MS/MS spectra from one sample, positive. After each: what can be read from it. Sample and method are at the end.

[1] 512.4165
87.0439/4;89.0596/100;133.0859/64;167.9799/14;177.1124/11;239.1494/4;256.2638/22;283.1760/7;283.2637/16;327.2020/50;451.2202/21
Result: Ion formula C26H58NO8+; adduct and structure open. RT 638 s.
Peaks:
- 327.2020 C14H31O8+
- 283.1760 C12H27O7+
- 256.2638 C16H34NO+
- 239.1494 C10H23O6+
- 177.1124 C8H17O4+
- 133.0859 C6H13O3+
- 89.0596 C4H9O2+
- 87.0439 C4H7O2+

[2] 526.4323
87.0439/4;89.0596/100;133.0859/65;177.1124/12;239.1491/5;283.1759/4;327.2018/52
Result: Ion C27H60NO8+, likely [M+NH4]+ of C27H56O8; structure open. RT 639 s.
Candidates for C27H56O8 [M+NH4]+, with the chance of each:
- CCCCCCCCCCCCCOCCOCCOCCOCCOCCOCCOCCO, p=0.19
- CCCCCCCCCCCC(C)OCCOCCOCCOCCOCCOCCOCCO (in silico), p=0.10
- something else, p=0.71
Peaks:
- 327.2018 C14H31O8+
- 283.1759 C12H27O7+
- 239.1491 C10H23O6+

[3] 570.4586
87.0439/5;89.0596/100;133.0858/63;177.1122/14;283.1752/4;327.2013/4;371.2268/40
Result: Ion C29H64NO9+, likely [M+NH4]+ of C29H60O9; structure open. RT 638 s.
Candidates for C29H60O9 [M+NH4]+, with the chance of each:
- CCCCCCCCCCCC(C)OCCOCCOCCOCCOCCOCCOCCOCCO, p=0.26
- CCCCCCCCCCCCCOCCOCCOCCOCCOCCOCCOCCOCCO, p=0.14
- CCCCCCCCCCC(CC)OCCOCCOCCOCCOCCOCCOCCOCCO (in silico), p=0.04
- CCCCCCC(CCCCCC)OCCOCCOCCOCCOCCOCCOCCOCCO (in silico), p=0.03
- something else, p=0.53
Peaks:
- 371.2268 C16H35O9+
- 283.1752 C12H27O7+
- 177.1122 C8H17O4+
- 133.0858 C6H13O3+
- 89.0596 C4H9O2+
- 87.0439 C4H7O2+

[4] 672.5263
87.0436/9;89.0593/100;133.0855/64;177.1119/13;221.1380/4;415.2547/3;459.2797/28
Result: Ion C34H74NO11+, likely [M+NH4]+ of C34H70O11; structure open. RT 636 s.
Candidates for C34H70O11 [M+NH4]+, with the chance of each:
- CCCCCCCCCCCCCCOCCOCCOCCOCCOCCOCCOCCOCCOCCOCCO, p=0.28
- CCCCCCCCCCCCC(C)OCCOCCOCCOCCOCCOCCOCCOCCOCCOCCO (in silico), p=0.05
- something else, p=0.67
Peaks:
- 459.2797 C20H43O11+
- 177.1119 C8H17O4+
- 133.0855 C6H13O3+
- 89.0593 C4H9O2+
- 87.0436 C4H7O2+

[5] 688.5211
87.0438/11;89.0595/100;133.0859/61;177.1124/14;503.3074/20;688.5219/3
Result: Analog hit: Polidocanol | CCCCCCCCCCCCOCCOCCOCCOCCOCCOCCOCCOCCOCCO | [M+NH4]+ | delta +88.0524 | +C4H8O2. 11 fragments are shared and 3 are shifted. That gives C34H70O12 ([M+NH4]+). The scaffold is a hypothesis. RT 636 s.
Peaks:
- 688.5219 C34H74NO12+ precursor
- 503.3074 C22H47O12+
- 177.1124 C8H17O4+
- 133.0859 C6H13O3+
- 89.0595 C4H9O2+
- 87.0438 C4H7O2+

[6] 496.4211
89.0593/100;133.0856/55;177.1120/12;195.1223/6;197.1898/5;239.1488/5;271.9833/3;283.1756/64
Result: Ion C26H58NO7+, likely [M+NH4]+ of C26H54O7; structure open. Class: Organooxygen compounds. RT 637 s.
Candidates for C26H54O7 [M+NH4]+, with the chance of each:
- 3,6,9,12,15,18-Hexaoxadotriacontan-1-ol, CCCCCCCCCCCCCCOCCOCCOCCOCCOCCOCCO, p=0.30
- CCCCCCCCCCCCC(C)OCCOCCOCCOCCOCCOCCO (in silico), p=0.07
- something else, p=0.63
Peaks:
- 283.1756 C12H27O7+
- 239.1488 C10H23O6+
- 197.1898 C13H25O+
- 195.1223 C8H19O5+

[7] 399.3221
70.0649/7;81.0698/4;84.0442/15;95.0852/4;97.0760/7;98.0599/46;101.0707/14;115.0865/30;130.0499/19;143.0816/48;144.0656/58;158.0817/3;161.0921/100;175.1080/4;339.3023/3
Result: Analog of Lys-C16:0 (CCCCCCCCCCCCCCCC(=O)NC(CCCCN)C(=O)O); mass difference +13.9793, +O -H2. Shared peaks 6, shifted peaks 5. Likely C22H42N2O4, observed as [M+H]+. Treat the relationship as a lead only. RT 639 s.
Peaks:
- 161.0921 C6H13N2O3+
- 144.0656 C6H10NO3+
- 143.0816 C6H11N2O2+
- 115.0865 C5H11N2O+
- 98.0599 C5H8NO+
- 95.0852 C7H11+
- 81.0698 C6H9+

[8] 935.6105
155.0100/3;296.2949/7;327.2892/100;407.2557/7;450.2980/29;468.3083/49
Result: Ion formula C44H93N2O14P2+; adduct and structure open. Class: Glycerophospholipids. RT 637 s.
Peaks:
- 468.3083 C22H47NO7P+
- 450.2980 C22H45NO6P+
- 407.2557 C20H40O6P+
- 327.2892 C20H39O3+
- 296.2949 C19H38NO+

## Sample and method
Species: Amycolatopsis japonicum
Acquired on: Orbitrap ID-X
Study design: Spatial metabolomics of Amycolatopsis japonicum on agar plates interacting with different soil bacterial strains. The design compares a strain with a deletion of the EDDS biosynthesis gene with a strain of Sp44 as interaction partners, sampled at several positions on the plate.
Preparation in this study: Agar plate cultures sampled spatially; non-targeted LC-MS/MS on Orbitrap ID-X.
Setting: agar plate
Title: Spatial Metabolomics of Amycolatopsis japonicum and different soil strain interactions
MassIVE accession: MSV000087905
